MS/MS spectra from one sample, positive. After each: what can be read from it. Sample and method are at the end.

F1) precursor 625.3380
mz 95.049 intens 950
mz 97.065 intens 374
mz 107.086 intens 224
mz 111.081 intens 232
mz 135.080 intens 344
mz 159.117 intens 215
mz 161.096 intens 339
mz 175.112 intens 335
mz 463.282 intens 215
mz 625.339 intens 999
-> Ion formula C36H49O9+; adduct and structure open. (p = 0.91). Elutes at 3.5 min.
Peak assignments: 95.049 = C6H7O+ | 97.065 = C6H9O+ | 107.086 = C8H11+ | 111.081 = C7H11O+ | 135.080 = C9H11O+ | 159.117 = C12H15+ | 161.096 = C11H13O+ | 175.112 = C12H15O+ | 463.282 = C30H39O4+ | 625.339 = C36H49O9+ precursor

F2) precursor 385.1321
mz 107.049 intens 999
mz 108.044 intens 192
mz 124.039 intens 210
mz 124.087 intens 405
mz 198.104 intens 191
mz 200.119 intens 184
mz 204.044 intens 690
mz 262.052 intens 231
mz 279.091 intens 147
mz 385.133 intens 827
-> C19H21N4O3S+; most likely C19H20N4O3S as [M+H]+. No structure assigned. Likely class: Benzene and substituted derivatives. (p = 0.94). Elutes at 3.5 min.
Chance of each structure for C19H20N4O3S [M+H]+: Cc1cc(C)nc(NS(=O)(=O)c2ccc(NCc3ccccc3O)cc2)n1: 39% | Cc1cc(C)nc(NS(=O)(=O)c2ccc(NCc3ccc(O)cc3)cc2)n1 (in silico): 5% | something else: 56%
Peak assignments: 107.049 = C7H7O+ | 108.044 = C6H6NO+ | 124.039 = C6H6NO2+ | 124.087 = C6H10N3+ | 198.104 = C14H14O+• | 279.091 = C12H15N4O2S+ | 385.133 = C19H21N4O3S+ precursor

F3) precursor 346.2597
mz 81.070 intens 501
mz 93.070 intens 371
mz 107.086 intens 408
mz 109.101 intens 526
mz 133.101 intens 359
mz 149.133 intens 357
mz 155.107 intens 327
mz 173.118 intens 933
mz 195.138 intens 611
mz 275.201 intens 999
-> C18H36NO5+; most likely C18H32O5 as [M+NH4]+. No structure assigned. Likely class: Fatty Acyls. (p = 0.99). Elutes at 3.6 min.
Peak assignments: 81.070 = C6H9+ | 93.070 = C7H9+ | 107.086 = C8H11+ | 109.101 = C8H13+ | 133.101 = C10H13+ | 149.133 = C11H17+ | 155.107 = C9H15O2+ | 173.118 = C9H17O3+ | 275.201 = C18H27O2+

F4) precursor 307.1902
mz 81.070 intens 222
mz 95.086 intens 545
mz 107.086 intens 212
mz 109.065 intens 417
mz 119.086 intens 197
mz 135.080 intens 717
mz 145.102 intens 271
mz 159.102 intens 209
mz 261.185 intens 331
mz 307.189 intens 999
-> Ion formula C18H27O4+; adduct and structure open. (p = 0.99). Elutes at 3.6 min.
Peak assignments: 81.070 = C6H9+ | 95.086 = C7H11+ | 107.086 = C8H11+ | 109.065 = C7H9O+ | 119.086 = C9H11+ | 135.080 = C9H11O+ | 145.102 = C11H13+ | 159.102 = C8H15O3+ | 261.185 = C17H25O2+ | 307.189 = C18H27O4+ precursor

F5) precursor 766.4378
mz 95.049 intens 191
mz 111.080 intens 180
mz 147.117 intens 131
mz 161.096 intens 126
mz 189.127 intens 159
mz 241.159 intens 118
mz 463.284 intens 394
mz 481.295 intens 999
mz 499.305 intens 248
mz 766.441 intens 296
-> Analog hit: Cucurbitacin B 2-O-beta-D-glucoside | CC(=O)OC(C)(C)C=CC(=O)C(C)(O)C1C(O)CC2(C)C3CC=C4C(CC(OC5OC(CO)C(O)C(O)C5O)C(=O)C4(C)C)C3(C)C(=O)CC12C | [M+NH4]+ | delta +28.0313 | +C2H4. Ion C40H64NO13+, neutral C40H60O13. The link is tentative. Elutes at 3.7 min.
Peak assignments: 95.049 = C6H7O+ | 111.080 = C7H11O+ | 147.117 = C11H15+ | 161.096 = C11H13O+ | 189.127 = C13H17O+ | 241.159 = C17H21O+ | 481.295 = C30H41O5+ | 499.305 = C30H43O6+ | 766.441 = C40H64NO13+ precursor

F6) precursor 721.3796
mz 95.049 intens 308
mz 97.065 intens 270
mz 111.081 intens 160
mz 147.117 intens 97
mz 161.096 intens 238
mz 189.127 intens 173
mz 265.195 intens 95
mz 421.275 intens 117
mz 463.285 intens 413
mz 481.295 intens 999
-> Level 2: Cucurbitacin B 2-O-beta-D-glucoside | C38H56O13 | [M+H]+ | CC(=O)OC(C)(C)C=CC(=O)C(C)(O)C1C(O)CC2(C)C3CC=C4C(CC(OC5OC(CO)C(O)C(O)C5O)C(=O)C4(C)C)C3(C)C(=O)CC12C Stereochemistry is not determined. Class: Steroids and steroid derivatives. Elutes at 3.7 min.
Peak assignments: 95.049 = C6H7O+ | 97.065 = C6H9O+ | 111.081 = C7H11O+ | 147.117 = C11H15+ | 161.096 = C11H13O+ | 189.127 = C13H17O+ | 265.195 = C20H25+ | 421.275 = C28H37O3+ | 463.285 = C30H39O4+ | 481.295 = C30H41O5+

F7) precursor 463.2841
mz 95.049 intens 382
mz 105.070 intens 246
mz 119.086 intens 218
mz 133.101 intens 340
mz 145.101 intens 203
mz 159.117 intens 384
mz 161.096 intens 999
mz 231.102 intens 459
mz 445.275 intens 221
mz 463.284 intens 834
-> Ion formula C30H39O4+; adduct and structure open. (p = 0.90) Possibly an in-source product of F5. Elutes at 3.7 min.
Peak assignments: 95.049 = C6H7O+ | 105.070 = C8H9+ | 119.086 = C9H11+ | 133.101 = C10H13+ | 145.101 = C11H13+ | 159.117 = C12H15+ | 161.096 = C11H13O+ | 231.102 = C14H15O3+ | 445.275 = C30H37O3+ | 463.284 = C30H39O4+ precursor

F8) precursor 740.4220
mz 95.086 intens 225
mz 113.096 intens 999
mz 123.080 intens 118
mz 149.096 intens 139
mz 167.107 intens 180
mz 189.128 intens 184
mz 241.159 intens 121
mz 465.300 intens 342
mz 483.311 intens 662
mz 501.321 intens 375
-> C38H62NO13+; most likely C38H58O13 as [M+NH4]+. No structure assigned. Likely class: Steroids and steroid derivatives. (p = 0.99). Elutes at 3.7 min.
Chance of each structure for C38H58O13 [M+NH4]+: Arvenin II, CC(=O)OC(C)(C)CCC(=O)C(C)(O)C1C(O)CC2(C)C3CC=C4C(CC(OC5OC(CO)C(O)C(O)C5O)C(=O)C4(C)C)C3(C)C(=O)CC12C: 26% | something else: 74%
Peak assignments: 95.086 = C7H11+ | 113.096 = C7H13O+ | 123.080 = C8H11O+ | 149.096 = C10H13O+ | 167.107 = C10H15O2+ | 189.128 = C13H17O+ | 241.159 = C17H21O+ | 483.311 = C30H43O5+ | 501.321 = C30H45O6+

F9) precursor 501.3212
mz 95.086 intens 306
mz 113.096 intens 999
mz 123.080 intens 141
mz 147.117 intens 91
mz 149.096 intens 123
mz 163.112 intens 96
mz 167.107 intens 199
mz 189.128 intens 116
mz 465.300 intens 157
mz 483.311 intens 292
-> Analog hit: Cucurbitacin IIb | CC(C)(O)CCC(=O)C(C)(O)C1C(O)CC2(C)C3CC=C4C(CC(O)C(O)C4(C)C)C3(C)C(=O)CC12C | [M+H-H2O]+ | delta -2.0157 | -H2. Ion formula C30H45O6+. The scaffold is a hypothesis. May be an in-source fragment of F8. Elutes at 3.8 min.
Peak assignments: 95.086 = C7H11+ | 113.096 = C7H13O+ | 123.080 = C8H11O+ | 149.096 = C10H13O+ | 163.112 = C11H15O+ | 167.107 = C10H15O2+ | 189.128 = C13H17O+ | 465.300 = C30H41O4+ | 483.311 = C30H43O5+

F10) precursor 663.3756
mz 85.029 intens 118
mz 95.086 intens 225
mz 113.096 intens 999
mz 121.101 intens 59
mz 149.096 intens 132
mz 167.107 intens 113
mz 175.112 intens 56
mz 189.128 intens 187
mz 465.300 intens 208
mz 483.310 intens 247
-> Ion formula C36H55O11+; adduct and structure open. Likely class: Steroids and steroid derivatives. (p = 0.99). Elutes at 3.8 min.
Peak assignments: 85.029 = C4H5O2+ | 95.086 = C7H11+ | 113.096 = C7H13O+ | 121.101 = C9H13+ | 149.096 = C10H13O+ | 167.107 = C10H15O2+ | 175.112 = C12H15O+ | 189.128 = C13H17O+ | 465.300 = C30H41O4+ | 483.310 = C30H43O5+

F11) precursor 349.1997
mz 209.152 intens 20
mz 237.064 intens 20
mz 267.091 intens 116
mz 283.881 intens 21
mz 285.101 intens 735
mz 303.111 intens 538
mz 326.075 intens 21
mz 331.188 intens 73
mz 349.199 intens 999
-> Not annotated. Elutes at 3.8 min.

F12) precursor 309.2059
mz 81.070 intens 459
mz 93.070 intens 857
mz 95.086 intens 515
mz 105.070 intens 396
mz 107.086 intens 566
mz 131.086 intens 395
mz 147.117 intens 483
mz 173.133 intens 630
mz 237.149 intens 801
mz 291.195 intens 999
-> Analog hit: FA 18:2;O3 | [M+H-2H2O]+ | delta +15.9949 | +O. That gives C18H29O4+. The scaffold is a hypothesis. Elutes at 3.8 min.
Peak assignments: 81.070 = C6H9+ | 93.070 = C7H9+ | 95.086 = C7H11+ | 105.070 = C8H9+ | 107.086 = C8H11+ | 131.086 = C10H11+ | 147.117 = C11H15+ | 173.133 = C13H17+ | 291.195 = C18H27O3+

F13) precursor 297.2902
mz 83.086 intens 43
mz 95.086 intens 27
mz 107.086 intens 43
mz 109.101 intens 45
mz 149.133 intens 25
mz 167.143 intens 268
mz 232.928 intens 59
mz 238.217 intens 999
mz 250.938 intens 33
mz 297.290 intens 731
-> Ion formula C18H37N2O+; adduct and structure open. (p = 1.00). Elutes at 3.8 min.
Peak assignments: 83.086 = C6H11+ | 107.086 = C8H11+ | 109.101 = C8H13+ | 167.143 = C11H19O+ | 238.217 = C15H28NO+ | 297.290 = C18H37N2O+ precursor

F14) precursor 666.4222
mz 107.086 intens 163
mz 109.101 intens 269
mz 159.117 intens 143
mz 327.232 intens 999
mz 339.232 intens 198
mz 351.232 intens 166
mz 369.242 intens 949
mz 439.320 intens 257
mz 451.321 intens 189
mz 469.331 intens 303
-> C36H60NO10+; most likely C36H56O10 as [M+NH4]+. No structure assigned. (p = 0.92). Elutes at 3.8 min.
Peak assignments: 107.086 = C8H11+ | 109.101 = C8H13+ | 159.117 = C12H15+ | 327.232 = C22H31O2+ | 339.232 = C23H31O2+ | 351.232 = C24H31O2+ | 369.242 = C24H33O3+ | 439.320 = C29H43O3+ | 469.331 = C30H45O4+

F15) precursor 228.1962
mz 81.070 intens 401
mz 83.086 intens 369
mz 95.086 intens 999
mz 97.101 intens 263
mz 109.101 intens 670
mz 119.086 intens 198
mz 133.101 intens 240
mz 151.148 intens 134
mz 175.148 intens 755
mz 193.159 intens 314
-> Ion formula C13H26NO2+; adduct and structure open. Likely class: Fatty Acyls. (p = 1.00). Elutes at 4.1 min.
Peak assignments: 81.070 = C6H9+ | 83.086 = C6H11+ | 95.086 = C7H11+ | 97.101 = C7H13+ | 109.101 = C8H13+ | 119.086 = C9H11+ | 133.101 = C10H13+ | 151.148 = C11H19+ | 175.148 = C13H19+ | 193.159 = C13H21O+

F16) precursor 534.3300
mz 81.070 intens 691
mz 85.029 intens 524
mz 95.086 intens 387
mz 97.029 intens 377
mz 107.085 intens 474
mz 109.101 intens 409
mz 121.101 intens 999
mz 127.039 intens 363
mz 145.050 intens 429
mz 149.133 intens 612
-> C26H48NO10+; most likely C26H44O10 as [M+NH4]+. No structure assigned. Likely class: Prenol lipids. (p = 1.00). Elutes at 4.2 min.
Chance of each structure for C26H44O10 [M+NH4]+: CC1CCC(C(C)(C)OC2OC(COC3OCC(O)C(O)C3O)C(O)C(O)C2O)CC2=C1CCC2C: 8% | C=CC(C)(CCC=C(C)CCC=C(C)C)OC1OC(COC2OCC(O)C(O)C2O)C(O)C(O)C1O (in silico): 4% | something else: 88%
Peak assignments: 81.070 = C6H9+ | 85.029 = C4H5O2+ | 95.086 = C7H11+ | 97.029 = C5H5O2+ | 107.085 = C8H11+ | 109.101 = C8H13+ | 121.101 = C9H13+ | 127.039 = C6H7O3+ | 145.050 = C6H9O4+ | 149.133 = C11H17+

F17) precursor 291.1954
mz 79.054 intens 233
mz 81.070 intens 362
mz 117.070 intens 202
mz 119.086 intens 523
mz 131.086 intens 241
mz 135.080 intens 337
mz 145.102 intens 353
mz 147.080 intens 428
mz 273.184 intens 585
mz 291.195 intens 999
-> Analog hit: FA 18:2;O3 | [M+H-2H2O]+ | delta -2.0157 | -H2. Ion formula C18H27O3+. Treat the relationship as a lead only. Elutes at 4.2 min.
Peak assignments: 79.054 = C6H7+ | 81.070 = C6H9+ | 117.070 = C9H9+ | 119.086 = C9H11+ | 131.086 = C10H11+ | 135.080 = C9H11O+ | 145.102 = C11H13+ | 147.080 = C10H11O+ | 273.184 = C18H25O2+ | 291.195 = C18H27O3+ precursor

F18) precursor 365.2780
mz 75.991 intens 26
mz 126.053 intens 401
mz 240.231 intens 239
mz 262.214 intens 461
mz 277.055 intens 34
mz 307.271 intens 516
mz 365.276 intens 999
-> [M+Na]+ of C19H38N2O3: Lauramidopropyl betaine, CCCCCCCCCCCC(=O)NCCC[N+](C)(C)CC(=O)[O-], or an isomer much like it. Likely class: Carboxylic acids and derivatives. (p = 0.94). Elutes at 4.2 min.
Chance of each structure for C19H38N2O3 [M+Na]+: Lauramidopropyl betaine, CCCCCCCCCCCC(=O)NCCC[N+](C)(C)CC(=O)[O-]: 94% | something else: 6%
Peak assignments: 126.053 = C4H9NNaO2+ | 240.231 = C15H30NO+ | 262.214 = C15H29NNaO+ | 307.271 = C17H36N2NaO+ | 365.276 = C19H38N2NaO3+ precursor

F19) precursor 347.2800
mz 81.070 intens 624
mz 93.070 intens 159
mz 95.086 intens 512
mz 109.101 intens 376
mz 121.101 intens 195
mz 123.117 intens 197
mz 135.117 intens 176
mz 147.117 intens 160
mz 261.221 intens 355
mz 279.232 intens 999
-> C19H39O5+; most likely C19H38O5 as [M+H]+. No structure assigned. Likely class: Fatty Acyls. (p = 1.00). Elutes at 4.4 min.
Chance of each structure for C19H38O5 [M+H]+: methyl 9,10,18-trihydroxyoctadecanoate, COC(=O)CCCCCCCC(O)C(O)CCCCCCCCO: 4% | 9,18-dihydroxy-10-methoxyoctadecanoic acid, COC(CCCCCCCCO)C(O)CCCCCCCC(=O)O: 4% | 10,18-dihydroxy-9-methoxyoctadecanoic acid, COC(CCCCCCCC(=O)O)C(O)CCCCCCCCO: 4% | something else: 88%
Peak assignments: 81.070 = C6H9+ | 93.070 = C7H9+ | 95.086 = C7H11+ | 109.101 = C8H13+ | 121.101 = C9H13+ | 123.117 = C9H15+ | 135.117 = C10H15+ | 147.117 = C11H15+ | 261.221 = C18H29O+ | 279.232 = C18H31O2+

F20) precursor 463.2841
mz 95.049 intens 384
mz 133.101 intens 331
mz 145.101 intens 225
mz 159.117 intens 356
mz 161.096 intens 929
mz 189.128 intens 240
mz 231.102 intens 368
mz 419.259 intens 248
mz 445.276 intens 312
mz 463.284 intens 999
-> Ion formula C30H39O4+; adduct and structure open. (p = 0.90). Elutes at 4.5 min.
Peak assignments: 95.049 = C6H7O+ | 133.101 = C10H13+ | 145.101 = C11H13+ | 159.117 = C12H15+ | 161.096 = C11H13O+ | 189.128 = C13H17O+ | 231.102 = C14H15O3+ | 419.259 = C28H35O3+ | 463.284 = C30H39O4+ precursor

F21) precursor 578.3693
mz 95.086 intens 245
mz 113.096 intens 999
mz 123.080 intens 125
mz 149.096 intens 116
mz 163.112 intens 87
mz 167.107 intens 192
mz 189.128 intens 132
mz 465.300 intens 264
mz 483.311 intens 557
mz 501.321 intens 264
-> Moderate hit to Dihydrocucurbitacin b, C12CC(O)C(=O)C(C)(C)C1=CCC1C2(C)C(=O)CC2(C)C(C(C)(O)C(=O)CCC(C)(C)OC(C)=O)C(O)CC12C; C32H48O8 as [M+NH4]+. The formula is firmer than the structure. Belongs to Lipids and lipid-like molecules / Steroids and steroid derivatives. Elutes at 4.5 min.
Peak assignments: 95.086 = C7H11+ | 113.096 = C7H13O+ | 123.080 = C8H11O+ | 149.096 = C10H13O+ | 163.112 = C11H15O+ | 167.107 = C10H15O2+ | 189.128 = C13H17O+ | 465.300 = C30H41O4+ | 483.311 = C30H43O5+ | 501.321 = C30H45O6+

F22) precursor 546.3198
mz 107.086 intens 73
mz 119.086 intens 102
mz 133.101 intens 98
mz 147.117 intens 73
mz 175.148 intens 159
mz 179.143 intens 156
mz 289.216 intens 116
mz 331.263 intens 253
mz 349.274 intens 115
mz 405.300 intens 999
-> Ion formula C27H49NO8P+; adduct and structure open. Likely class: Glycerophospholipids. (p = 0.99). Elutes at 4.6 min.
Peak assignments: 107.086 = C8H11+ | 119.086 = C9H11+ | 133.101 = C10H13+ | 147.117 = C11H15+ | 175.148 = C13H19+ | 179.143 = C12H19O+ | 289.216 = C19H29O2+ | 331.263 = C22H35O2+ | 349.274 = C22H37O3+ | 405.300 = C25H41O4+

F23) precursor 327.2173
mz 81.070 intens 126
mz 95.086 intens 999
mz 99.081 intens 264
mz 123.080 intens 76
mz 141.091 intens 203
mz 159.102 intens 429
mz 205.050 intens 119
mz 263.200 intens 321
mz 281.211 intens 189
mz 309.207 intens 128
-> Ion formula C18H31O5+; adduct and structure open. (p = 0.91). Elutes at 4.7 min.
Peak assignments: 81.070 = C6H9+ | 95.086 = C7H11+ | 99.081 = C6H11O+ | 123.080 = C8H11O+ | 141.091 = C8H13O2+ | 159.102 = C8H15O3+ | 263.200 = C17H27O2+ | 281.211 = C17H29O3+ | 309.207 = C18H29O4+

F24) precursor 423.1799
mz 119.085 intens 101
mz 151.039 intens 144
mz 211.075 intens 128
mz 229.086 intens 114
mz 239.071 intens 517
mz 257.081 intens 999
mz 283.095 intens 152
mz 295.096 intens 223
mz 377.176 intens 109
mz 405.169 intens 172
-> Ion formula C25H27O6+; adduct and structure open. (p = 0.92). Elutes at 4.8 min.
Peak assignments: 119.085 = C9H11+ | 151.039 = C8H7O3+ | 211.075 = C14H11O2+ | 229.086 = C14H13O3+ | 239.071 = C15H11O3+ | 257.081 = C15H13O4+ | 283.095 = C17H15O4+ | 295.096 = C18H15O4+ | 377.176 = C24H25O4+ | 405.169 = C25H25O5+

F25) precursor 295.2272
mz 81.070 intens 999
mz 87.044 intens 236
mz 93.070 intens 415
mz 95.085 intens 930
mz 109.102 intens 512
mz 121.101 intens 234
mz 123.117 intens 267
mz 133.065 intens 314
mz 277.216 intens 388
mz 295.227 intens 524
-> Level 3: related to the [M+H]+ ion of 2,4,6-Tri-tert-butylphenol, CC(C)(C)c1cc(C(C)(C)C)c(O)c(C(C)(C)C)c1, with +O2 (+31.9898 Da). Formula C18H30O3, [M+H]+. Suggests two more oxygens. The link is tentative. Elutes at 4.9 min.
Peak assignments: 81.070 = C6H9+ | 87.044 = C4H7O2+ | 93.070 = C7H9+ | 95.085 = C7H11+ | 109.102 = C8H13+ | 121.101 = C9H13+ | 123.117 = C9H15+ | 277.216 = C18H29O2+ | 295.227 = C18H31O3+ precursor

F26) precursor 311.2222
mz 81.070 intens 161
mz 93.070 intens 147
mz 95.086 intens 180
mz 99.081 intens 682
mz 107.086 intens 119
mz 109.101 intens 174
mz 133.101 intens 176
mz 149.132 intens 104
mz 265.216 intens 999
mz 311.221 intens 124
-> Ion formula C18H31O4+; adduct and structure open. (p = 1.00). Elutes at 4.9 min.
Peak assignments: 81.070 = C6H9+ | 93.070 = C7H9+ | 95.086 = C7H11+ | 99.081 = C6H11O+ | 107.086 = C8H11+ | 109.101 = C8H13+ | 133.101 = C10H13+ | 149.132 = C11H17+ | 265.216 = C17H29O2+ | 311.221 = C18H31O4+ precursor

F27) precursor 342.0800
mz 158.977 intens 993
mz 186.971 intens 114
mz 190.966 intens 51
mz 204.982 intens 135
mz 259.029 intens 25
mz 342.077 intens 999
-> Best structure, with high confidence: Propiconazole, CCCC1COC(Cn2cncn2)(c2ccc(Cl)cc2Cl)O1 (C15H17Cl2N3O2, [M+H]+). Likely class: Benzene and substituted derivatives. (p = 0.95). Elutes at 5.0 min.
Chance of each structure for C15H17Cl2N3O2 [M+H]+: Propiconazole, CCCC1COC(Cn2cncn2)(c2ccc(Cl)cc2Cl)O1: 95% | something else: 5%
Peak assignments: 158.977 = C7H5Cl2+ | 186.971 = C8H5Cl2O+ | 190.966 = C7H5Cl2O2+ | 204.982 = C8H7Cl2O2+ | 342.077 = C15H18Cl2N3O2+ precursor

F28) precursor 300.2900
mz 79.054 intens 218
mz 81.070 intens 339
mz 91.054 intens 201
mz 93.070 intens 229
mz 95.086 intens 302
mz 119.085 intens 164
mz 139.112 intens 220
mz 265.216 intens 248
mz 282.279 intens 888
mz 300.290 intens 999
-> C18H38NO2+; most likely C18H37NO2 as [M+H]+. No structure assigned. (p = 0.84). Elutes at 5.0 min.
Peak assignments: 79.054 = C6H7+ | 81.070 = C6H9+ | 91.054 = C7H7+ | 93.070 = C7H9+ | 95.086 = C7H11+ | 119.085 = C9H11+ | 139.112 = C9H15O+ | 282.279 = C18H36NO+ | 300.290 = C18H38NO2+ precursor

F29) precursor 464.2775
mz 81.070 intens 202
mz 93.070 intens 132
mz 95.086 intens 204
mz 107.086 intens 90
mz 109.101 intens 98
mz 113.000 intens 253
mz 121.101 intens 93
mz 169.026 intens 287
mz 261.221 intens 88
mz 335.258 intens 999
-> C22H43NO7P+; most likely C22H39O7P as [M+NH4]+. No structure assigned. Likely class: Glycerophospholipids. (p = 0.98). Elutes at 5.0 min.
Chance of each structure for C22H39O7P [M+NH4]+: CCC=CCC=CCC=CCCCCCCCC(=O)OCC(O)COP(=O)(O)OC (in silico): 16% | CCC=CCC=CCC=CCCCCCCCC(=O)OC(CO)COP(=O)(O)OC (in silico): 3% | something else: 81%
Peak assignments: 81.070 = C6H9+ | 93.070 = C7H9+ | 95.086 = C7H11+ | 107.086 = C8H11+ | 109.101 = C8H13+ | 113.000 = CH6O4P+ | 121.101 = C9H13+ | 169.026 = C4H10O5P+ | 261.221 = C18H29O+ | 335.258 = C21H35O3+

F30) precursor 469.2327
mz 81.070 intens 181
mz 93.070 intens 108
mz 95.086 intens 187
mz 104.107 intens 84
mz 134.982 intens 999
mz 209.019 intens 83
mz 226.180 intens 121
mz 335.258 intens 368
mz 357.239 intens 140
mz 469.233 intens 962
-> C22H39NaO7P+; most likely C22H39O7P as [M+Na]+. No structure assigned. (p = 0.96). Elutes at 5.0 min.
Peak assignments: 81.070 = C6H9+ | 93.070 = C7H9+ | 95.086 = C7H11+ | 134.982 = CH5NaO4P+ | 209.019 = C4H11NaO6P+ | 335.258 = C21H35O3+ | 469.233 = C22H39NaO7P+ precursor

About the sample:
Source: Cucumis melo
Acquired on: q-exactive
Treatment: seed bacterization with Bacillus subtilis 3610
Material: root
Time: 45 days plant
Data set: Bacterized plants 2 - control and 3610
Repository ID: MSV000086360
